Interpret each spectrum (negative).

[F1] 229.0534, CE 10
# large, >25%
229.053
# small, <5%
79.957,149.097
C10H13O4S-; most likely C10H14O4S as [M-H]-. No structure assigned. Likely class: Organic sulfuric acids and derivatives.
Annotated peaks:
149.097 C10H13O-
229.053 C10H13O4S- precursor
Structure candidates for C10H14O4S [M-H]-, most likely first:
thymol sulfate, Cc1ccc(C(C)C)c(OS(=O)(=O)O)c1 (10%)
(4-tert-butylphenyl) hydrogen sulfate, CC(C)(C)c1ccc(OS(=O)(=O)O)cc1 (in silico) (3%)
other (87%)

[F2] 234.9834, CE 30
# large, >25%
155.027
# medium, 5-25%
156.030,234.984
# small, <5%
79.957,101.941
C8H8ClO4S-; most likely C8H9ClO4S as [M-H]-. No structure assigned. Likely class: Organic sulfuric acids and derivatives.
Annotated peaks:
155.027 C8H8ClO-
234.984 C8H8ClO4S- precursor

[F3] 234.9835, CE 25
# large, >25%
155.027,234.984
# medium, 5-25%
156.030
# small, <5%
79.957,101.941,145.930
C8H8ClO4S-; most likely C8H9ClO4S as [M-H]-. No structure assigned. Likely class: Organic sulfuric acids and derivatives.
Annotated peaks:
155.027 C8H8ClO-
234.984 C8H8ClO4S- precursor

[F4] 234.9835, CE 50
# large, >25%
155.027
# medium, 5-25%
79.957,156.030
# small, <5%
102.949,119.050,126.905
C8H8ClO4S-; most likely C8H9ClO4S as [M-H]-. No structure assigned. Likely class: Organic sulfuric acids and derivatives.
Annotated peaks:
155.027 C8H8ClO-

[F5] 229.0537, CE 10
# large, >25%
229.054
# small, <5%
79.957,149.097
C10H13O4S-; most likely C10H14O4S as [M-H]-. No structure assigned. Likely class: Organic sulfuric acids and derivatives.
Annotated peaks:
149.097 C10H13O-
229.054 C10H13O4S- precursor
Structure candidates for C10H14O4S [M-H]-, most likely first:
thymol sulfate, Cc1ccc(C(C)C)c(OS(=O)(=O)O)c1 (10%)
(4-tert-butylphenyl) hydrogen sulfate, CC(C)(C)c1ccc(OS(=O)(=O)O)cc1 (in silico) (3%)
other (87%)

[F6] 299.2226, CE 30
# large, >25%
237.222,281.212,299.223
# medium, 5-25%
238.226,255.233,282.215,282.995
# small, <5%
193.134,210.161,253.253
C17H31O4-; most likely C17H32O4 as [M-H]-. No structure assigned. Likely class: Fatty Acyls.
Annotated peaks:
237.222 C16H29O-
255.233 C16H31O2-
281.212 C17H29O3-
299.223 C17H31O4- precursor
Structure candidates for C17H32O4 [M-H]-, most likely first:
Heptadecanedioic acid, O=C(O)CCCCCCCCCCCCCCCC(=O)O (48%)
other (52%)

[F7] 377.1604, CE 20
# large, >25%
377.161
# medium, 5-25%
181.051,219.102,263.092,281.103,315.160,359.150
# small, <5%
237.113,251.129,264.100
C20H25O7-; most likely C20H26O7 as [M-H]-. No structure assigned.
Annotated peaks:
181.051 C9H9O4-
219.102 C13H15O3-
237.113 C13H17O4-
251.129 C14H19O4-
263.092 C14H15O5-
264.100 C14H16O5-•
281.103 C14H17O6-
315.160 C19H23O4-
359.150 C20H23O6-
377.161 C20H25O7- precursor

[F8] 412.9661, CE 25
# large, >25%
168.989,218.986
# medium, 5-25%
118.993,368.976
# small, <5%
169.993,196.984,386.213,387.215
Neutral formula C8HF15O2 ([M-H]-); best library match Perfluorooctanoic acid, SMILES O=C(O)C(F)(F)C(F)(F)C(F)(F)C(F)(F)C(F)(F)C(F)(F)C(F)(F)F.

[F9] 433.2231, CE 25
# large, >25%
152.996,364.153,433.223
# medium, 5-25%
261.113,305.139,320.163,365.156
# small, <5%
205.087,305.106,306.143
C24H33O7-; most likely C24H34O7 as [M-H]-. No structure assigned.
Annotated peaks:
261.113 C15H17O4-
305.139 C17H21O5-
364.153 C19H24O7-•
433.223 C24H33O7- precursor

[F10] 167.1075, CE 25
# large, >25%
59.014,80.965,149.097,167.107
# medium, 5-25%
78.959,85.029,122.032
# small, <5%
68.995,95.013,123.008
C10H15O2-; most likely C10H16O2 as [M-H]-. No structure assigned.
Annotated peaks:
59.014 C2H3O2-
85.029 C4H5O2-
149.097 C10H13O-
167.107 C10H15O2- precursor

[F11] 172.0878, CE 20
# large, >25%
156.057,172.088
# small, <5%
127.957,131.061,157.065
C10H10N3-; most likely C10H11N3 as [M-H]-. No structure assigned.
Annotated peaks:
131.061 C8H7N2-
156.057 C9H6N3-
172.088 C10H10N3- precursor

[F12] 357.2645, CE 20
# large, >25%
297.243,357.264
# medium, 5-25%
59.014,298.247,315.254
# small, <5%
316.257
The ion is C20H37O5-.
Annotated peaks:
59.014 C2H3O2-
297.243 C18H33O3-
315.254 C18H35O4-
357.264 C20H37O5- precursor

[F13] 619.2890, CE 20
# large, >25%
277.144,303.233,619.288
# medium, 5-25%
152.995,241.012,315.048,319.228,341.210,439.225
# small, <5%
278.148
Fragments are those of a lysophosphatidylinositol. Mass fits LPI 20:4, C29H49O12P, as [M-H]-. The chain is known only by its carbons and double bonds.
Annotated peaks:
152.995 C3H6O5P-
241.012 C6H10O8P-
277.144 C16H21O4-
303.233 C20H31O2-
315.048 C9H16O10P-
319.228 C20H31O3-
341.210 C15H34O6P-
439.225 C23H36O6P-
619.288 C29H48O12P- precursor

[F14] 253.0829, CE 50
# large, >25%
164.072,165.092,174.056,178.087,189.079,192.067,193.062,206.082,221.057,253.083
The ion is C11H13N2O5-. Likely class: Benzene and substituted derivatives.
Annotated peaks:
164.072 C9H10NO2-
165.092 C10H13O2-
174.056 C10H8NO2-
178.087 C10H12NO2-
192.067 C10H10NO3-
193.062 C9H9N2O3-
221.057 C10H9N2O4-
253.083 C11H13N2O5- precursor

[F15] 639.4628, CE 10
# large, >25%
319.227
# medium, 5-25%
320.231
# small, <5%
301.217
The ion is C40H63O6-.
Annotated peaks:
319.227 C20H31O3-

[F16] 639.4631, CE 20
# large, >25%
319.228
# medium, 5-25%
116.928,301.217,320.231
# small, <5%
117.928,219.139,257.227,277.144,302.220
The ion is C40H63O6-.
Annotated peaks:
301.217 C20H29O2-
319.228 C20H31O3-

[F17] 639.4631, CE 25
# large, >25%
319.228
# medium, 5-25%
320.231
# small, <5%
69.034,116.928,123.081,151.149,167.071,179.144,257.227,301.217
The ion is C40H63O6-.
Annotated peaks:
167.071 C9H11O3-
301.217 C20H29O2-
319.228 C20H31O3-

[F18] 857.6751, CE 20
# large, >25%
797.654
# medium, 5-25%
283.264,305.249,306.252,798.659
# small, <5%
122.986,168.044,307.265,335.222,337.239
SM 42:2;O2, C47H93N2O6P, [M+HCOO]-; sphingomyelin by its class-specific fragments.
Annotated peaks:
283.264 C18H35O2-
305.249 C20H33O2-
797.654 C46H90N2O6P-

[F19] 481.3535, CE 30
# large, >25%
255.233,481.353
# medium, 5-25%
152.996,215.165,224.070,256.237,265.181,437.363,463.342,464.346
C28H49O6-; most likely C28H50O6 as [M-H]-. No structure assigned.
Annotated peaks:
215.165 C12H23O3-
224.070 C11H12O5-•
255.233 C16H31O2-
265.181 C16H25O3-
437.363 C27H49O4-
463.342 C28H47O5-
481.353 C28H49O6- precursor

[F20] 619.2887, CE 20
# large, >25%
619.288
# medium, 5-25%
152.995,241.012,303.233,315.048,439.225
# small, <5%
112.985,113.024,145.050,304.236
lysophosphatidylinositol; LPI 20:4; C29H49O12P; [M-H]-.
Annotated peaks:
113.024 C5H5O3-
145.050 C6H9O4-
152.995 C3H6O5P-
241.012 C6H10O8P-
303.233 C20H31O2-
315.048 C9H16O10P-
439.225 C23H36O6P-
619.288 C29H48O12P- precursor

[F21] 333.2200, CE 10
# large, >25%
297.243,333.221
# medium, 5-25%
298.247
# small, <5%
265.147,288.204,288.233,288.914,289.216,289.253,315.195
The ion is C18H34ClO3-. Likely class: Fatty Acyls.
Annotated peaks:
297.243 C18H33O3-
333.221 C18H34ClO3- precursor
Structure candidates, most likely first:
FA 18:1+1O, CCCCCCCCC1OC1CCCCCCCC(=O)O as [M+Cl]- (7%)
9-Chloro-10-hydroxyoctadecanoic acid, CCCCCCCCC(O)C(Cl)CCCCCCCC(=O)O as [M-H]- (3%)
CCCCCCC(O)C(Cl)CCCCCCCCCC(=O)O as [M-H]- (3%)
other (87%)

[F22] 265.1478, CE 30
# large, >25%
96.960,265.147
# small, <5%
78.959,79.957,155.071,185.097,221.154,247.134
C12H25O4S-; most likely C12H26O4S as [M-H]-. No structure assigned. Likely class: Organic sulfuric acids and derivatives.
Annotated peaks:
96.960 HO4S-
265.147 C12H25O4S- precursor
Structure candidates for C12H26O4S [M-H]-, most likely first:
Dodecyl sulfate, CCCCCCCCCCCCOS(=O)(=O)O (29%)
10-methylundecyl hydrogen sulfate, CC(C)CCCCCCCCCOS(=O)(=O)O (5%)
2-methylundecyl hydrogen sulfate, CCCCCCCCCC(C)COS(=O)(=O)O (5%)
4-methylundecyl hydrogen sulfate, CCCCCCCC(C)CCCOS(=O)(=O)O (4%)
other (57%)

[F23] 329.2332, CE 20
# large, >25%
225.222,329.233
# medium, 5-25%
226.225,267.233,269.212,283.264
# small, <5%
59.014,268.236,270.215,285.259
The ion is C18H33O5-.
Annotated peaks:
59.014 C2H3O2-
225.222 C15H29O-
267.233 C17H31O2-
269.212 C16H29O3-
329.233 C18H33O5- precursor

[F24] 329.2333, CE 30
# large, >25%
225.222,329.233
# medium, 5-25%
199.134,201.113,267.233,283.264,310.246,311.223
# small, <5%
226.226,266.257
The ion is C18H33O5-.
Annotated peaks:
199.134 C11H19O3-
201.113 C10H17O4-
225.222 C15H29O-
267.233 C17H31O2-
311.223 C18H31O4-
329.233 C18H33O5- precursor

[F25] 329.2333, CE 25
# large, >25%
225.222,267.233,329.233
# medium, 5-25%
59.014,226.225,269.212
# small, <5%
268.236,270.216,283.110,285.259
The ion is C18H33O5-.
Annotated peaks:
59.014 C2H3O2-
225.222 C15H29O-
267.233 C17H31O2-
269.212 C16H29O3-
329.233 C18H33O5- precursor

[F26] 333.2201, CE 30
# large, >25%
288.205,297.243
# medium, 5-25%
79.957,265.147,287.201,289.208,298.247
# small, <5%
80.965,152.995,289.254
The ion is C18H34ClO3-. Likely class: Fatty Acyls.
Annotated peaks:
297.243 C18H33O3-
Structure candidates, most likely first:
FA 18:1+1O, CCCCCCCCC1OC1CCCCCCCC(=O)O as [M+Cl]- (7%)
9-Chloro-10-hydroxyoctadecanoic acid, CCCCCCCCC(O)C(Cl)CCCCCCCC(=O)O as [M-H]- (3%)
CCCCCCC(O)C(Cl)CCCCCCCCCC(=O)O as [M-H]- (3%)
other (87%)

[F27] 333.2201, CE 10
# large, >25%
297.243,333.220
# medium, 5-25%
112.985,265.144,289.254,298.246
The ion is C18H34ClO3-. Likely class: Fatty Acyls.
Annotated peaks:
297.243 C18H33O3-
333.220 C18H34ClO3- precursor
Structure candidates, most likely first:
FA 18:1+1O, CCCCCCCCC1OC1CCCCCCCC(=O)O as [M+Cl]- (7%)
9-Chloro-10-hydroxyoctadecanoic acid, CCCCCCCCC(O)C(Cl)CCCCCCCC(=O)O as [M-H]- (3%)
CCCCCCC(O)C(Cl)CCCCCCCCCC(=O)O as [M-H]- (3%)
other (87%)

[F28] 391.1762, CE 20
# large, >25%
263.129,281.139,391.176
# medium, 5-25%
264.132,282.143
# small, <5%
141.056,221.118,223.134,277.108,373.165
C21H27O7-; most likely C21H28O7 as [M-H]-. No structure assigned.
Annotated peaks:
263.129 C15H19O4-
281.139 C15H21O5-
391.176 C21H27O7- precursor

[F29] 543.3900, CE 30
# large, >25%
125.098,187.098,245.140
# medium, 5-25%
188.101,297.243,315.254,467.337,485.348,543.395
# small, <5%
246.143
The ion is C30H55O8-. Likely class: Fatty Acyls.
Annotated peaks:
125.098 C8H13O-
187.098 C9H15O4-
245.140 C12H21O5-
297.243 C18H33O3-
315.254 C18H35O4-
467.337 C27H47O6-
485.348 C27H49O7-
543.395 C30H55O8- precursor

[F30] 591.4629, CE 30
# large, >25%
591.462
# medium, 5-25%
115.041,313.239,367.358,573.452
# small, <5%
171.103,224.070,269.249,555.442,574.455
C36H63O6-; most likely C36H64O6 as [M-H]-. No structure assigned.
Annotated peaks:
115.041 C5H7O3-
171.103 C9H15O3-
269.249 C17H33O2-
313.239 C18H33O4-
367.358 C24H47O2-
555.442 C36H59O4-
573.452 C36H61O5-
591.462 C36H63O6- precursor

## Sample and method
Study organism: Homo sapiens
Title: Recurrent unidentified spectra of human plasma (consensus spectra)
